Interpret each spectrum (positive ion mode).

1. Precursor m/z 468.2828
Dominant (above 50% of base peak): m/z 70.066 [C4H8N+],229.155 [C11H21N2O3+]
Major (15-50%): m/z 141.102 [C7H13N2O+],169.098 [C8H13N2O2+]
Minor (4-15%): m/z 132.102 [C6H14NO2+],240.135 [C11H18N3O3+],300.192 [C14H26N3O4+ loss of C8H12N2O2],468.283 [C22H38N5O6+ precursor]
Trace (below 4%): m/z 72.081,146.060,169.134,222.124
Call: C22H38N5O6+; most likely C22H37N5O6 as [M+H]+. No structure assigned. Retention time: 470 s.
Possible structures for C22H37N5O6 [M+H]+ (probability): CC(C)CC(NC(=O)C1CCCN1C(=O)C(C)NC(=O)C1CCCN1C(=O)C(C)N)C(=O)O (in silico): 12%; something else: 88%

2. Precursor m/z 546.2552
Dominant (above 50% of base peak): m/z 137.096 [C9H13O+],142.086 [C7H12NO2+],161.096 [C11H13O+],165.091 [C10H13O2+],207.102 [C12H15O3+]
Major (15-50%): m/z 107.049 [C7H7O+],109.101 [C8H13+],125.060 [C7H9O2+],147.081 [C10H11O+],160.097 [C7H14NO3+],225.113 [C12H17O4+],546.254 [C25H40NO12+ precursor]
Minor (4-15%): m/z 79.055 [C6H7+],98.060 [C5H8NO+],143.086 [C11H11+],189.091 [C12H13O2+],369.155 [C18H25O8+ loss of C7H15NO4],387.165 [C18H27O9+ loss of C7H13NO3]
Call: Composition C25H40NO12+; not identified further. Retention time: 472 s.

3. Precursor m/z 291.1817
Dominant (above 50% of base peak): m/z 147.044 [C9H7O2+ loss of C6H16N4],291.181 [C15H23N4O2+ precursor]
Major (15-50%): m/z 84.081 [C5H10N+],128.118 [C6H14N3+ loss of C9H9NO2],132.084,217.134 [C13H17N2O+ loss of C2H6N2O],218.118 [C13H16NO2+ loss of C2H7N3]
Minor (4-15%): m/z 70.066 [C4H8N+],72.081 [C4H10N+],114.103 [C5H12N3+ loss of C10H11NO2],119.049 [C8H7O+ loss of C7H16N4O],129.102 [C6H13N2O+ loss of C9H10N2O],235.145 [C13H19N2O2+ loss of C2H4N2],260.139 [C14H18N3O2+ loss of CH5N],274.155 [C15H20N3O2+ loss of NH3]
Trace (below 4%): m/z 86.097,115.087,160.076
Call: C15H23N4O2+; most likely C15H22N4O2 as [M+H]+. No structure assigned. Retention time: 472 s.
Possible structures for C15H22N4O2 [M+H]+ (probability): CNC(=N)NCCCCNC(=O)C=Cc1ccc(O)cc1 (in silico): 16%; N=C(N)NCCCCCNC(=O)C=Cc1ccc(O)cc1 (in silico): 3%; something else: 81%

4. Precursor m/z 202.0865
Dominant (above 50% of base peak): m/z 160.076 [C10H10NO+ loss of C2H2O]
Minor (4-15%): m/z 143.073,145.052,170.060 [C11H8NO+ loss of CH4O],202.087 [C12H12NO2+ precursor]
Trace (below 4%): m/z 142.065 [C10H8N+ loss of C2H4O2],144.045 [C9H6NO+ loss of C3H6O]
Call: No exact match. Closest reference: Indolelactic acid, O=C(O)C(O)Cc1c[nH]c2ccccc12 ([M+H-H2O]+ 188.0706), shifted by +14.0157 (+CH2). That gives C12H12NO2+. Treat the relationship as a lead only. Retention time: 476 s.

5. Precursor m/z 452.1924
Dominant (above 50% of base peak): m/z 131.049 [C9H7O+]
Major (15-50%): m/z 125.060 [C7H9O2+],142.087 [C7H12NO2+],160.097 [C7H14NO3+]
Minor (4-15%): m/z 79.055 [C6H7+],81.034 [C5H5O+],98.060 [C5H8NO+],103.054 [C8H7+],149.060 [C9H9O2+],275.092 [C15H15O5+ loss of C7H15NO4],293.102 [C15H17O6+ loss of C7H13NO3]
Trace (below 4%): m/z 97.029,109.029,124.076,452.194 [C22H30NO9+ precursor]
Call: Ion formula probably C22H30NO9+. Retention time: 480 s.

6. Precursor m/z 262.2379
Dominant (above 50% of base peak): m/z 262.238 [C14H32NO3+ precursor]
Major (15-50%): m/z 244.227 [C14H30NO2+ loss of H2O]
Minor (4-15%): m/z 81.070 [C6H9+ loss of C8H23NO3],95.086 [C7H11+ loss of C7H21NO3],109.101 [C8H13+ loss of C6H19NO3],226.217 [C14H28NO+ loss of 2 H2O]
Trace (below 4%): m/z 70.066 [C4H8N+ loss of C10H24O3],71.050 [C4H7O+ loss of C10H25NO2],83.086 [C6H11+ loss of C8H21NO3],84.081 [C5H10N+ loss of C9H22O3],85.065 [C5H9O+ loss of C9H23NO2],86.097 [C5H12N+ loss of C9H20O3],93.070 [C7H9+ loss of C7H23NO3],97.101 [C7H13+ loss of C7H19NO3],120.081,121.084,123.117 [C9H15+ loss of C5H17NO3],183.175 [C12H23O+ loss of C2H9NO2]
Call: C14H32NO3+; most likely C14H31NO3 as [M+H]+. No structure assigned. Retention time: 483 s.

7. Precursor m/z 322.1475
Dominant (above 50% of base peak): m/z 322.147 [C17H24NO3S+ precursor]
Major (15-50%): m/z 132.012 [C4H6NO2S+ loss of C13H18O],162.037 [C9H8NS+ loss of C8H16O3],304.137 [C17H22NO2S+ loss of H2O]
Minor (4-15%): m/z 86.006 [C3H4NS+],91.054 [C7H7+],95.086 [C7H11+],117.070 [C9H9+],121.065 [C8H9O+],130.065 [C9H8N+ loss of C8H16O3S],136.022 [C7H6NS+ loss of C10H18O3],150.038 [C8H8NS+ loss of C9H16O3],176.053 [C10H10NS+ loss of C7H14O3],188.053 [C11H10NS+ loss of C6H14O3],196.043 [C9H10NO2S+ loss of C8H14O],208.043 [C10H10NO2S+ loss of C7H14O],234.058 [C12H12NO2S+ loss of C5H12O],276.141 [C16H22NOS+ loss of CH2O2]
Call: Composition C17H24NO3S+; not identified further. Retention time: 490 s.

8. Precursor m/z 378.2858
Dominant (above 50% of base peak): m/z 198.222 [C13H28N+ loss of C6H12O6],216.233 [C13H30NO+ loss of C6H10O5],378.286 [C19H40NO6+ precursor]
Major (15-50%): m/z 85.029 [C4H5O2+]
Minor (4-15%): m/z 83.086 [C6H11+],86.097 [C5H12N+],97.029 [C5H5O2+],109.029 [C6H5O2+],120.081 [C8H10N+],127.039 [C6H7O3+],185.042,233.165
Trace (below 4%): m/z 81.034,97.101,99.044,145.050,244.091,258.243
Call: Ion formula probably C19H40NO6+. Retention time: 492 s.

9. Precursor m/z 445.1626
Dominant (above 50% of base peak): m/z 445.162 [C17H30N2NaO8S+ precursor]
Major (15-50%): m/z 301.119,383.162 [C16H28N2NaO5S+ loss of CH2O3]
Minor (4-15%): m/z 147.044 [C9H7O2+],253.098 [C10H18N2NaO2S+ loss of C7H12O6],343.131 [C13H24N2NaO5S+ loss of C4H6O3],385.141 [C15H26N2NaO6S+ loss of C2H4O2],427.151 [C17H28N2NaO7S+ loss of H2O]
Trace (below 4%): m/z 86.097 [C5H12N+],128.071 [C6H10NO2+],148.048,171.057 [C5H12N2NaOS+],213.068,267.131 [C11H20N2NaO4+ loss of C6H10O4S],283.110 [C11H20N2NaO3S+ loss of C6H10O5],309.088 [C12H18N2NaO4S+ loss of C5H12O4],315.098 [C11H20N2NaO5S+ loss of C6H10O3],365.150 [C16H26N2NaO4S+ loss of CH4O4]
Call: C17H30N2NaO8S+; most likely C17H30N2O8S as [M+Na]+. No structure assigned. This ion alone may not settle the call. Retention time: 492 s.

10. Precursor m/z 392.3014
Dominant (above 50% of base peak): m/z 212.238 [C14H30N+ loss of C6H12O6],230.248 [C14H32NO+ loss of C6H10O5],392.301 [C20H42NO6+ precursor]
Major (15-50%): m/z 85.029 [C4H5O2+]
Minor (4-15%): m/z 97.029 [C5H5O2+],127.039 [C6H7O3+],272.259 [C16H34NO2+ loss of C4H8O4]
Trace (below 4%): m/z 73.029,81.034,83.086,87.044,99.044,109.028,145.049
Call: Precursor ion composition C20H42NO6+; no structure assigned. Retention time: 494 s.

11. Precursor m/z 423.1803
Dominant (above 50% of base peak): m/z 149.075 [C5H13N2OS+],293.116 [C11H21N2O5S+ loss of C6H10O3]
Major (15-50%): m/z 102.037 [C4H8NS+],126.055 [C6H8NO2+],132.048 [C5H10NOS+],180.066 [C9H10NO3+],405.170 [C17H29N2O7S+ loss of H2O]
Minor (4-15%): m/z 72.045 [C3H6NO+],78.037 [C2H8NS+],85.029 [C4H5O2+],88.022 [C3H6NS+],103.039 [C4H7O3+],120.048 [C4H10NOS+],127.039 [C6H7O3+],131.064 [C5H11N2S+],142.086 [C7H12NO2+],231.116 [C10H19N2O2S+ loss of C7H12O6],261.127 [C11H21N2O3S+ loss of C6H10O5]
Call: C17H31N2O8S+; most likely C17H30N2O8S as [M+H]+. No structure assigned. Retention time: 494 s.
Possible structures for C17H30N2O8S [M+H]+ (probability): CC(C)(CO)C(O)C(=O)NCCC(=O)NCCSC(=O)CC(O)CCC(=O)O: 11%; CC(O)(CC(=O)O)CC(=O)SCCNC(=O)CCNC(=O)C(O)C(C)(C)CO (in silico): 5%; something else: 84%

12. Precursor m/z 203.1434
Dominant (above 50% of base peak): m/z 143.086 [C11H11+ loss of C3H8O],145.101 [C11H13+ loss of C3H6O],203.143 [C14H19O+ precursor]
Major (15-50%): m/z 81.070 [C6H9+ loss of C8H10O],91.054 [C7H7+ loss of C7H12O],93.070 [C7H9+ loss of C7H10O],95.086 [C7H11+ loss of C7H8O],105.070 [C8H9+ loss of C6H10O],119.086 [C9H11+ loss of C5H8O],121.065 [C8H9O+ loss of C6H10],129.070 [C10H9+ loss of C4H10O],131.086 [C10H11+ loss of C4H8O],133.101 [C10H13+ loss of C4H6O],147.081 [C10H11O+ loss of C4H8],157.101 [C12H13+ loss of C2H6O],175.148 [C13H19+ loss of CO],185.133 [C14H17+ loss of H2O]
Minor (4-15%): m/z 147.117 [C11H15+ loss of C3H4O]
Call: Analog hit: 8a-methyl-3,5-dimethylidene-dodecahydronaphtho[2,3-b]furan-2-one | C=C1C(=O)OC2CC3(C)CCCC(=C)C3CC12 | [M+H-H2O]+ | delta -12.0000 | -C. Ion formula C14H19O+. The link is tentative. Retention time: 496 s.

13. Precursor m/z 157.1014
Dominant (above 50% of base peak): m/z 142.078 [C11H10+•],157.101 [C12H13+ precursor]
Major (15-50%): m/z 129.070 [C10H9+ loss of C2H4]
Minor (4-15%): m/z 141.070 [C11H9+ loss of CH4]
Trace (below 4%): m/z 115.054
Call: Composition C12H13+; not identified further. Retention time: 497 s.

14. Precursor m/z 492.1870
Dominant (above 50% of base peak): m/z 177.055 [C10H9O3+]
Major (15-50%): m/z 145.029 [C9H5O2+],312.123 [C18H18NO4+ loss of C6H12O6]
Minor (4-15%): m/z 117.034 [C8H5O+],145.065 [C10H9O+]
Trace (below 4%): m/z 86.097,120.081,149.060,474.178
Call: Composition C24H30NO10+; not identified further. Retention time: 497 s.

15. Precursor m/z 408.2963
Dominant (above 50% of base peak): m/z 246.243 [C14H32NO2+ loss of C6H10O5]
Major (15-50%): m/z 228.233 [C14H30NO+ loss of C6H12O6],408.296 [C20H42NO7+ precursor]
Minor (4-15%): m/z 212.238 [C14H30N+ loss of C6H12O7],230.248 [C14H32NO+ loss of C6H10O6]
Trace (below 4%): m/z 162.022,288.254
Call: C20H42NO7+; most likely C20H41NO7 as [M+H]+. No structure assigned. Retention time: 497 s.

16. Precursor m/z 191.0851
Dominant (above 50% of base peak): m/z 103.021 [C4H7OS+ loss of C3H8N2O],114.055 [C5H8NO2+ loss of C2H7NS],120.048 [C4H10NOS+ loss of C3H5NO]
Major (15-50%): m/z 72.045 [C3H6NO+ loss of C4H9NOS],78.037 [C2H8NS+ loss of C5H7NO2],102.037 [C4H8NS+ loss of C3H7NO2],114.038 [C5H8NS+ loss of C2H7NO2],132.048 [C5H10NOS+ loss of C2H5NO],149.075 [C5H13N2OS+ loss of C2H2O],191.085 [C7H15N2O2S+ precursor]
Minor (4-15%): m/z 86.060 [C4H8NO+ loss of C3H7NOS],131.064 [C5H11N2S+ loss of C2H4O2],131.086,174.059 [C7H12NO2S+ loss of NH3]
Trace (below 4%): m/z 91.054,107.086,145.101,173.133
Call: C7H15N2O2S+; most likely C7H14N2O2S as [M+H]+. No structure assigned. Retention time: 498 s.
Possible structures for C7H14N2O2S [M+H]+ (probability): S-[2-(3-aminopropanoylamino)ethyl] ethanethioate, CC(=O)SCCNC(=O)CCN: 38%; CC(=O)NCCC(=O)SCCN (in silico): 4%; something else: 58%

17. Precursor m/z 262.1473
Dominant (above 50% of base peak): m/z 81.070 [C6H9+ loss of C6H15NO3S],141.128 [C9H17O+ loss of C3H7NO2S],262.147 [C12H24NO3S+ precursor]
Major (15-50%): m/z 120.011 [C3H6NO2S+ loss of C9H18O],123.117 [C9H15+ loss of C3H9NO3S]
Minor (4-15%): m/z 71.050 [C4H7O+ loss of C8H17NO2S],71.086 [C5H11+ loss of C7H13NO3S],74.006 [C2H4NS+ loss of C10H20O3],95.086 [C7H11+ loss of C5H13NO3S],99.081 [C6H11O+ loss of C6H13NO2S],122.027 [C3H8NO2S+ loss of C9H16O],128.144 [C8H18N+ loss of C4H6O3S],140.144 [C9H18N+ loss of C3H6O3S],158.154 [C9H20NO+ loss of C3H4O2S],216.142 [C11H22NOS+ loss of CH2O2],232.137 [C11H22NO2S+ loss of CH2O],244.137 [C12H22NO2S+ loss of H2O],245.121 [C12H21O3S+ loss of NH3]
Call: Ion formula probably C12H24NO3S+. Class: Carboxylic acids and derivatives. Retention time: 501 s.
Possible structures for C12H23NO3S [M+H]+ (probability): CCCCCC(O)C=CCNC(CS)C(=O)O: 6%; O=C(O)C1CSC(CCCCCCCCO)N1 (in silico): 5%; something else: 89%

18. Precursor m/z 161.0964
Dominant (above 50% of base peak): m/z 161.096 [C11H13O+ precursor]
Major (15-50%): m/z 105.070 [C8H9+ loss of C3H4O],143.086 [C11H11+ loss of H2O]
Minor (4-15%): m/z 91.054 [C7H7+ loss of C4H6O],119.086 [C9H11+ loss of C2H2O],128.062 [C10H8+•],133.065 [C9H9O+ loss of C2H4],133.101 [C10H13+ loss of CO],146.073 [C10H10O+•],159.081
Trace (below 4%): m/z 79.055 [C6H7+ loss of C5H6O],93.070 [C7H9+ loss of C4H4O],115.054 [C9H7+ loss of C2H6O],117.070 [C9H9+ loss of C2H4O],118.065,121.065 [C8H9O+ loss of C3H4],131.086 [C10H11+ loss of CH2O],145.065 [C10H9O+ loss of CH4]
Call: Composition C11H13O+; not identified further. Retention time: 501 s.

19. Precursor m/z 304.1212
Dominant (above 50% of base peak): m/z 88.040 [C3H6NO2+],155.016 [C7H7O2S+ loss of C6H15NO3],165.091 [C10H13O2+ loss of C3H9NO3S],181.068 [C10H13OS+ loss of C3H9NO4],201.082,286.111 [C13H20NO4S+ loss of H2O]
Major (15-50%): m/z 79.055 [C6H7+],91.054 [C7H7+],97.065 [C6H9O+],111.027 [C6H7S+ loss of C7H15NO5],111.044 [C6H7O2+ loss of C7H15NO3S],119.086 [C9H11+ loss of C4H11NO5S],123.044 [C7H7O2+ loss of C6H15NO3S],151.022 [C8H7OS+ loss of C5H15NO4],151.058 [C9H11S+ loss of C4H11NO5],159.035,164.107 [C10H14NO+ loss of C3H8O4S],179.053 [C10H11OS+ loss of C3H11NO4]
Call: Composition C13H22NO5S+; not identified further. Retention time: 503 s.

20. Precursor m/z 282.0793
Dominant (above 50% of base peak): m/z 178.086 [C10H12NO2+ loss of C3H4O2S],282.079 [C13H16NO4S+ precursor]
Major (15-50%): m/z 86.990 [C3H3OS+ loss of C10H13NO3],88.039 [C3H6NO2+ loss of C10H10O2S],115.054 [C9H7+ loss of C4H9NO4S],117.057 [C8H7N+•],132.081 [C9H10N+ loss of C4H6O4S],147.026 [C9H7S+ loss of C4H9NO4],149.042 [C9H9S+ loss of C4H7NO4],165.037 [C9H9OS+ loss of C4H7NO3],175.021 [C10H7OS+ loss of C3H9NO3],193.032 [C10H9O2S+ loss of C3H7NO2],195.048 [C10H11O2S+ loss of C3H5NO2],218.064 [C12H12NOS+ loss of CH2O2 + H2O],236.074 [C12H14NO2S+ loss of CH2O2]
Minor (4-15%): m/z 105.070 [C8H9+ loss of C5H7NO4S],117.070 [C9H9+ loss of C4H7NO4S],160.076 [C10H10NO+ loss of C3H6O3S]
Call: Ion formula probably C13H16NO4S+. Retention time: 511 s.

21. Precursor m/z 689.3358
Dominant (above 50% of base peak): m/z 72.081 [C4H10N+]
Major (15-50%): m/z 159.113 [C7H15N2O2+],162.076 [C6H12NO4+],282.145 [C13H20N3O4+],300.155 [C13H22N3O5+],429.199
Minor (4-15%): m/z 84.045 [C4H6NO+],102.055 [C4H8NO2+],144.066 [C6H10NO3+],183.077 [C8H11N2O3+],187.108 [C8H15N2O3+],201.087 [C8H13N2O4+],201.124 [C9H17N2O3+],229.119 [C10H17N2O4+],254.150 [C12H20N3O3+],261.145,272.160 [C12H22N3O4+],316.150 [C13H22N3O6+]
Call: C29H49N6O13+; most likely C29H48N6O13 as [M+H]+. No structure assigned. Class: Carboxylic acids and derivatives. Retention time: 512 s.

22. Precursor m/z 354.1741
Dominant (above 50% of base peak): m/z 189.074 [C12H13S+ loss of C6H15NO4]
Major (15-50%): m/z 132.012 [C4H6NO2S+],145.101 [C11H13+],151.058 [C9H11S+],156.094 [C12H12+•],214.108 [C10H16NO4+ loss of C8H12S],219.121 [C14H19S+ loss of C4H9NO4],247.115 [C15H19OS+ loss of C3H9NO3]
Minor (4-15%): m/z 84.045 [C4H6NO+],88.039 [C3H6NO2+],119.086 [C9H11+],131.086 [C10H11+],142.078 [C11H10+•],157.102 [C12H13+ loss of C6H15NO4S],163.058 [C10H11S+ loss of C8H17NO4],215.144 [C15H19O+ loss of C3H9NO3S],233.154 [C15H21O2+ loss of C3H7NO2S],354.175 [C18H28NO4S+ precursor]
Call: Ion formula probably C18H28NO4S+. Retention time: 514 s.

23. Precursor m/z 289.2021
Dominant (above 50% of base peak): m/z 289.202 [C16H25N4O+ precursor]
Major (15-50%): m/z 72.081 [C4H10N+],120.081 [C8H10N+ loss of C8H15N3O],174.128 [C12H16N+ loss of C4H9N3O],216.138 [C14H18NO+ loss of C2H7N3]
Minor (4-15%): m/z 105.070 [C8H9+ loss of C8H16N4O],111.092 [C6H11N2+ loss of C10H14N2O],129.102 [C6H13N2O+ loss of C10H12N2],146.097 [C10H12N+ loss of C6H13N3O],162.092 [C10H12NO+ loss of C6H13N3],170.097 [C12H12N+ loss of C4H13N3O],174.092 [C11H12NO+ loss of C5H13N3],176.107 [C11H14NO+ loss of C5H11N3],215.155 [C14H19N2+ loss of C2H6N2O],216.104,233.165 [C14H21N2O+ loss of C2H4N2],258.160 [C15H20N3O+ loss of CH5N],272.176 [C16H22N3O+ loss of NH3]
Call: Best formula C16H24N4O as [M+H]+; not identified further. Retention time: 515 s.

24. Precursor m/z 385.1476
Dominant (above 50% of base peak): m/z 223.095 [C10H16NaO4+ loss of C6H10O5],385.147 [C16H26NaO9+ precursor]
Trace (below 4%): m/z 81.070,84.045,123.117,145.050,167.070,185.043,202.107
Call: C16H26NaO9+; most likely C16H26O9 as [M+Na]+. No structure assigned. Retention time: 516 s.

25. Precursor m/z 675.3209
Dominant (above 50% of base peak): m/z 72.081 [C4H10N+]
Major (15-50%): m/z 159.113 [C7H15N2O2+],254.150 [C12H20N3O3+],282.145 [C13H20N3O4+],300.155 [C13H22N3O5+],429.199
Minor (4-15%): m/z 84.045 [C4H6NO+],102.055 [C4H8NO2+],148.061 [C5H10NO4+],183.077 [C8H11N2O3+],183.113 [C9H15N2O2+],187.108 [C8H15N2O3+],201.087 [C8H13N2O4+],201.124 [C9H17N2O3+],229.119 [C10H17N2O4+],247.129 [C10H19N2O5+],272.161 [C12H22N3O4+],316.151 [C13H22N3O6+]
Call: C28H47N6O13+; most likely C28H46N6O13 as [M+H]+. No structure assigned. Retention time: 523 s.
Possible structures for C28H46N6O13 [M+H]+ (probability): CC(=O)NC(C)C(=O)NC(CO)C(=O)NC(C(=O)NC(CCC(=O)O)C(=O)NC(C(=O)NC(CCC(=O)O)C(=O)O)C(C)C)C(C)C (in silico): 15%; something else: 85%

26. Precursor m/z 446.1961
Dominant (above 50% of base peak): m/z 76.022 [C2H6NS+],139.112 [C9H15O+],162.022 [C5H8NO3S+],179.049
Major (15-50%): m/z 83.049 [C5H7O+],84.045 [C4H6NO+],116.017 [C4H6NOS+],130.050 [C5H8NO3+],144.012 [C5H6NO2S+],233.060,308.091 [C10H18N3O6S+ loss of C9H14O]
Minor (4-15%): m/z 79.054 [C6H7+],93.070,95.086 [C7H11+],142.032 [C6H8NOS+],170.028 [C7H8NO2S+],245.060,359.135
Call: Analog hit: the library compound | CC(C)=CCCC(C)=CCNC(CCC(=O)NC(CS)C(=O)NCC(=O)O)C(=O)O | [M+H]+ | delta +1.9793 | +O -CH2. That gives C19H31N3O7S ([M+H]+). The scaffold is a hypothesis. Retention time: 524 s.

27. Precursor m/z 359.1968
Dominant (above 50% of base peak): m/z 144.081 [C10H10N+],342.171 [C20H24NO4+ loss of NH3]
Major (15-50%): m/z 168.081 [C12H10N+ loss of C8H17NO4],180.081 [C13H10N+ loss of C7H17NO4],286.180 [C18H24NO2+ loss of C2H3NO2],324.160 [C20H22NO3+ loss of H2O + NH3],359.199 [C20H27N2O4+ precursor]
Minor (4-15%): m/z 84.045 [C4H6NO+],130.065 [C9H8N+],146.060 [C9H8NO+],182.097 [C13H12N+ loss of C7H15NO4],188.071 [C11H10NO2+ loss of C9H17NO2],196.076 [C13H10NO+ loss of C7H17NO3],260.143 [C19H18N+ loss of CH9NO4],278.154 [C19H20NO+ loss of CH7NO3],282.149 [C18H20NO2+ loss of C2H7NO2],296.164 [C19H22NO2+ loss of CH5NO2],306.149 [C20H20NO2+ loss of 2 H2O + NH3]
Call: C20H27N2O4+; most likely C20H26N2O4 as [M+H]+. No structure assigned. Retention time: 534 s.
Possible structures for C20H26N2O4 [M+H]+ (probability): O=C(O)CCCCCCCC1NC(C(=O)O)Cc2c1[nH]c1ccccc21 (in silico): 15%; something else: 85%

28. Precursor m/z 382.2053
Dominant (above 50% of base peak): m/z 95.086 [C7H11+],201.073 [C13H13S+ loss of C7H19NO4],257.136 [C17H21S+ loss of C3H11NO4],347.168 [C20H27O3S+ loss of H2O + NH3],364.195 [C20H30NO3S+ loss of H2O],382.206 [C20H32NO4S+ precursor]
Major (15-50%): m/z 161.042 [C10H9S+],165.073 [C10H13S+],173.042 [C11H9S+],175.058 [C11H11S+],187.058 [C12H11S+ loss of C8H21NO4],189.074 [C12H13S+ loss of C8H19NO4],193.068 [C11H13OS+ loss of C9H19NO3],195.117 [C15H15+ loss of C5H17NO4S],215.089,217.069,224.156 [C17H20+•],275.146 [C17H23OS+ loss of C3H9NO3]
Call: Ion formula probably C20H32NO4S+. Retention time: 537 s.

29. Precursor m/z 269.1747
Dominant (above 50% of base peak): m/z 107.086 [C8H11+ loss of C7H14O4],135.117 [C10H15+ loss of C5H10O4],145.101 [C11H13+ loss of C4H12O4],233.154 [C15H21O2+ loss of 2 H2O]
Major (15-50%): m/z 81.070 [C6H9+ loss of C9H16O4],93.070 [C7H9+ loss of C8H16O4],95.086 [C7H11+ loss of C8H14O4],105.070 [C8H9+ loss of C7H16O4],109.101 [C8H13+ loss of C7H12O4],119.086 [C9H11+ loss of C6H14O4],121.101 [C9H13+ loss of C6H12O4],131.086 [C10H11+ loss of C5H14O4],133.101 [C10H13+ loss of C5H12O4],159.117 [C12H15+ loss of C3H10O4],177.055,187.148 [C14H19+ loss of CH6O4],205.159,251.164 [C15H23O3+ loss of H2O]
Call: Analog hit: FA 18:2;O3 | [M+H-H2O]+ | delta -42.0470 | -C3H6. Ion formula C15H25O4+. The link is tentative. Retention time: 541 s.

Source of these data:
Organism: Solanum lycopersicum
Instrument: Q Exactive
Study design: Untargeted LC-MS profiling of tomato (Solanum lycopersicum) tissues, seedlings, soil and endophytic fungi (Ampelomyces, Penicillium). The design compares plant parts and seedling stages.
Extract: methanol-water (1:1)
Material: Skin
Method: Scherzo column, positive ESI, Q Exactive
Project: Tomato Endophyte Positive Mode
Keywords: Tomato, Endophyte
Repository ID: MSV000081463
